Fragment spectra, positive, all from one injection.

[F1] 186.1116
41.0393: 4 C3H5+,
56.0468: 3,
57.0709: 9 C4H9+,
59.0666: 2,
67.0555: 6,
68.0494: 3 C4H6N+,
70.0635: 4,
71.0485: 8 C4H7O+,
74.0602: 18 C3H8NO+,
74.0960: 5 C4H12N+,
79.0552: 4 C6H7+,
81.0671: 4,
84.0438: 5 C4H6NO+,
95.0483: 9 C6H7O+,
113.0599: 4 C6H9O2+,
126.0920: 54 C7H12NO+,
130.1589: 10,
139.0762: 4 C8H11O2+,
140.1025: 4,
150.0908: 7 C9H12NO+,
168.1021: 36 C9H14NO2+,
186.1116: 100 C9H16NO3+ precursor
Interpretation: Composition C9H16NO3+; not identified further. Estimated probability 0.92. RT 1180 s.

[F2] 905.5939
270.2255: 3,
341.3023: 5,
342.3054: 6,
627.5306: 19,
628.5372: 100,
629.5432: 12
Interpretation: Unassigned. RT 1265 s.

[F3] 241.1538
45.0339: 3 C2H5O+,
47.0379: 4,
55.0172: 1 C3H3O+,
58.0655: 18 C3H8N+,
61.0396: 1,
69.0713: 2,
83.0860: 2 C6H11+,
84.0804: 9 C5H10N+,
98.0957: 1,
114.0932: 3,
115.0866: 1 C5H11N2O+,
116.0686: 2,
126.1289: 2,
128.1058: 13 C7H14NO+,
144.1002: 3,
196.0941: 3,
206.1530: 1,
241.1528: 100 C12H21N2O3+ precursor
Interpretation: Composition C12H21N2O3+; not identified further. Likely class: Carboxylic acids and derivatives. Estimated probability 1.00. RT 1377 s.
Possible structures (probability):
- N,N-dimethyl-prolyl-proline, C[N+]1(C)CCCC1C(=O)N1CCCC1C(=O)O as [M]+, p=0.30
- CN(C)CCC=CC(=O)N1CCCC1C(=O)O as [M+H]+ (in silico), p=0.03
- not listed, p=0.67

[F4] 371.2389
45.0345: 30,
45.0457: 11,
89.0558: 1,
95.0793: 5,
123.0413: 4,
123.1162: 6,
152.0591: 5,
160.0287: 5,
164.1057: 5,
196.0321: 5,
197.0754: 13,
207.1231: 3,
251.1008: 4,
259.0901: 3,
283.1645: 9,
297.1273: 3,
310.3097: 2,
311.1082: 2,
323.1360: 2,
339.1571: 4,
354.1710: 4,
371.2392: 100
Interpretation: No confident match or formula. RT 1416 s.

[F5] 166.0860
86.0977: 3,
107.0599: 5,
120.0809: 53 C8H10N+,
121.0884: 100 C8H11N+•,
123.0775: 9,
138.0886: 4,
148.0748: 8 C9H10NO+,
166.0864: 96 C9H12NO2+ precursor
Interpretation: Ion C9H12NO2+, likely [M+H]+ of C9H11NO2; structure open. Likely class: Pyridines and derivatives. Estimated probability 0.96. RT 1424 s.

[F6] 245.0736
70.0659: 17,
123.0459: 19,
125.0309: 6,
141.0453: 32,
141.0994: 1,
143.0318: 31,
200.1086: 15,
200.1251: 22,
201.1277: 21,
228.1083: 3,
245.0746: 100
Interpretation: No confident match or formula. RT 1428 s.

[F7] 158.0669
43.0175: 39,
44.0125: 9 CH2NO+,
45.0448: 19,
55.0304: 50,
61.0394: 23,
72.0543: 25,
77.0394: 19,
98.0336: 100 C3H4N3O+,
113.0879: 11
Interpretation: Ion C4H8N5O2+, likely [M+H]+ of C4H7N5O2; structure open. Estimated probability 0.94. RT 1457 s.
Possible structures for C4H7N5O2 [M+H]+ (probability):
- NC(=O)NC1N=CNC(=O)N1 (in silico), p=0.10
- NC(=O)NC1NC(=O)N=C1N (in silico), p=0.04
- O=C1NNC2NC(=O)NC2N1 (in silico), p=0.03
- not listed, p=0.83

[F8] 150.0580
44.0614: 7,
56.0497: 100 C3H6N+,
61.0104: 98 C2H5S+,
74.0231: 13 C2H4NO2+,
84.0453: 17 C4H6NO+,
87.0252: 10 C4H7S+,
102.0530: 27,
106.0623: 10,
108.0533: 4,
133.0297: 10
Interpretation: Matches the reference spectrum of Methionine. Formula C5H11NO2S, ion [M+H]+, structure CSCCC(N)C(=O)O. Belongs to Organic acids and derivatives > Carboxylic acids and derivatives. RT 1545 s.

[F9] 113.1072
42.0347: 16 C2H4N+,
43.0183: 5,
43.0555: 4,
56.0497: 8 C3H6N+,
68.0479: 7,
70.0652: 100 C4H8N+,
83.0606: 12 C4H7N2+,
97.0741: 5,
98.0835: 8
Interpretation: Composition C6H13N2+; not identified further. Estimated probability 1.00. RT 1637 s.

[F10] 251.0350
59.0503: 11 C3H7O+,
92.0550: 4,
93.0694: 3,
98.9822: 10,
108.0110: 11 C2H6NO2S+,
126.0216: 100 C2H8NO3S+,
164.0696: 5,
169.0969: 4
Interpretation: Composition C4H15N2O6S2+; not identified further. Estimated probability 0.98. RT 1658 s.

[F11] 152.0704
43.0185: 5 C2H3O+,
77.0373: 23 C6H5+,
92.0479: 18,
106.0595: 25,
107.0725: 100 C7H9N+•,
110.0588: 71 C6H8NO+,
134.0563: 31,
135.0665: 44 C8H9NO+•,
137.0803: 15,
152.0683: 49
Interpretation: Ion C8H10NO2+, likely [M+H]+ of C8H9NO2; structure open. Likely class: Pyridines and derivatives. Estimated probability 0.93. RT 1697 s.
Possible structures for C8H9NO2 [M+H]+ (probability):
- 2-(6-methyl-3-pyridinyl)acetic acid, Cc1ccc(CC(=O)O)cn1, p=0.16
- not listed, p=0.84

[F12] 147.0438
58.0651: 16,
65.0383: 23 C5H5+,
69.0331: 5,
72.0806: 8,
91.0540: 100 C7H7+,
116.0678: 11,
119.0486: 56 C8H7O+
Interpretation: Composition C9H7O2+; not identified further. Estimated probability 1.00. RT 1705 s.

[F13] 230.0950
42.0337: 6 C2H4N+,
56.0509: 6,
60.0803: 32 C3H10N+,
67.0415: 10,
82.0649: 12 C5H8N+,
96.0790: 4,
100.0203: 3,
100.1104: 3,
124.0859: 24 C6H10N3+,
127.0329: 100 C5H7N2S+,
128.1056: 5 C7H14NO+,
148.0855: 9,
149.0827: 9,
158.1135: 5,
163.0470: 3,
172.0775: 3,
183.0894: 3,
186.1048: 10 C8H16N3S+,
197.0634: 5
Interpretation: Composition C9H16N3O2S+; not identified further. Likely class: Carboxylic acids and derivatives. Estimated probability 1.00. RT 1781 s.

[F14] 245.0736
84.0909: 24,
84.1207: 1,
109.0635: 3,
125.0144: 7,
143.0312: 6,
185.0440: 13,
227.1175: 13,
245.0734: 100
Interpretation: Unassigned. RT 1787 s.

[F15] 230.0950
42.0346: 4,
60.0812: 26 C3H10N+ protonated trimethylamine,
86.0969: 3,
97.0291: 3,
100.0210: 5 C4H6NS+,
124.0875: 6,
127.0320: 100 C5H7N2S+,
171.0235: 3 C6H7N2O2S+,
186.1055: 17 C8H16N3S+
Interpretation: [M]+, C9H16N3O2S, C[N+](C)(C)C(Cc1c[nH]c(=S)[nH]1)C(=O)O, Ergothioneine [level 2]. Compound class: Carboxylic acids and derivatives. RT 1814 s.

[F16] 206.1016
43.0538: 32 C3H7+,
44.0501: 18 C2H6N+,
45.0343: 63 C2H5O+,
56.0502: 38 C3H6N+,
66.0338: 55 C4H4N+,
69.0344: 25 C4H5O+,
70.0670: 37,
72.0451: 18 C3H6NO+,
74.0606: 51 C3H8NO+,
85.0267: 30,
86.0593: 100 C4H8NO+,
91.0317: 11,
97.0287: 31 C5H5O2+,
98.0585: 23,
100.0751: 41 C5H10NO+,
107.0585: 20,
109.0254: 24,
124.0844: 21,
125.0465: 27 C6H7NO2+•,
148.0847: 33,
165.1129: 38,
188.0910: 31 C8H14NO4+
Interpretation: Composition C8H16NO5+; not identified further. Estimated probability 0.98. RT 1880 s.

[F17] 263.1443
44.0502: 12 C2H6N+,
69.0328: 4,
73.0763: 8 C3H9N2+,
84.0773: 3,
90.0547: 32 C3H8NO2+,
112.1141: 4,
130.0849: 4,
132.0768: 100 C4H10N3O2+,
186.0472: 4,
192.1406: 6,
217.1251: 4,
245.1615: 7
Interpretation: Composition C8H19N6O4+; not identified further. Likely class: Carboxylic acids and derivatives. Estimated probability 0.99. RT 1911 s.

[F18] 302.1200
83.0848: 18 C6H11+,
85.1009: 24 C6H13+,
88.0744: 15 C4H10NO+,
102.0898: 21,
106.0859: 28 C4H12NO2+,
121.0993: 24,
140.0689: 41 C5H11NNaO2+,
143.0315: 47 C4H8NaO4+,
159.0944: 18,
162.0836: 20,
170.0944: 26,
182.0777: 100 C7H13NNaO3+,
184.0502: 23,
186.0861: 27,
201.0602: 44,
201.0829: 42,
202.0697: 18,
222.1077: 50,
266.0931: 29,
284.1065: 45,
284.2950: 35,
302.1175: 71 C11H21NNaO7+ precursor
Interpretation: Ion C11H21NNaO7+, likely [M+Na]+ of C11H21NO7; structure open. Likely class: Carboxylic acids and derivatives. Another ion of the same compound would help confirm this. Estimated probability 0.92. RT 1972 s.

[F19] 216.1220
41.0383: 14 C3H5+,
55.0173: 11 C3H3O+,
57.0341: 47 C3H5O+,
58.0285: 13 C2H4NO+,
61.0280: 37 C2H5O2+,
69.0321: 18,
72.0808: 100 C4H10N+,
73.0265: 17,
74.0961: 4,
81.0717: 19,
82.0652: 25 C5H8N+,
84.0454: 21 C4H6NO+,
84.0806: 71 C5H10N+,
85.0289: 38 C4H5O2+,
86.0951: 16 C5H12N+,
87.0361: 7,
96.0789: 21,
112.0753: 37 C6H10NO+,
113.0208: 23,
114.0940: 15,
198.1105: 21,
216.1189: 31
Interpretation: Composition C10H18NO4+; not identified further. Estimated probability 0.96. RT 1982 s.

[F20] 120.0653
46.0294: 8 CH4NO+,
56.0498: 100 C3H6N+,
57.0333: 34 C3H5O+,
58.0657: 19 C3H8N+,
59.0717: 9,
74.0585: 26,
84.8823: 4,
87.0993: 7,
94.0421: 6,
102.0928: 14
Interpretation: Ion C4H10NO3+, likely [M+H]+ of C4H9NO3; structure open. Likely class: Carboxylic acids and derivatives. Estimated probability 0.98. RT 1990 s.
Possible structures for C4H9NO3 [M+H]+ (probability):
- threonine, CC(O)C(N)C(=O)O, p=0.30
- N-(1,1-dihydroxypropan-2-yl)formamide, CC(NC=O)C(O)O, p=0.04
- N-(1,2-dihydroxypropyl)formamide, CC(O)C(O)NC=O, p=0.03
- not listed, p=0.63

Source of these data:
Source: Homo sapiens
Mass spectrometer: 6545 Q-TOF LC/MS
Study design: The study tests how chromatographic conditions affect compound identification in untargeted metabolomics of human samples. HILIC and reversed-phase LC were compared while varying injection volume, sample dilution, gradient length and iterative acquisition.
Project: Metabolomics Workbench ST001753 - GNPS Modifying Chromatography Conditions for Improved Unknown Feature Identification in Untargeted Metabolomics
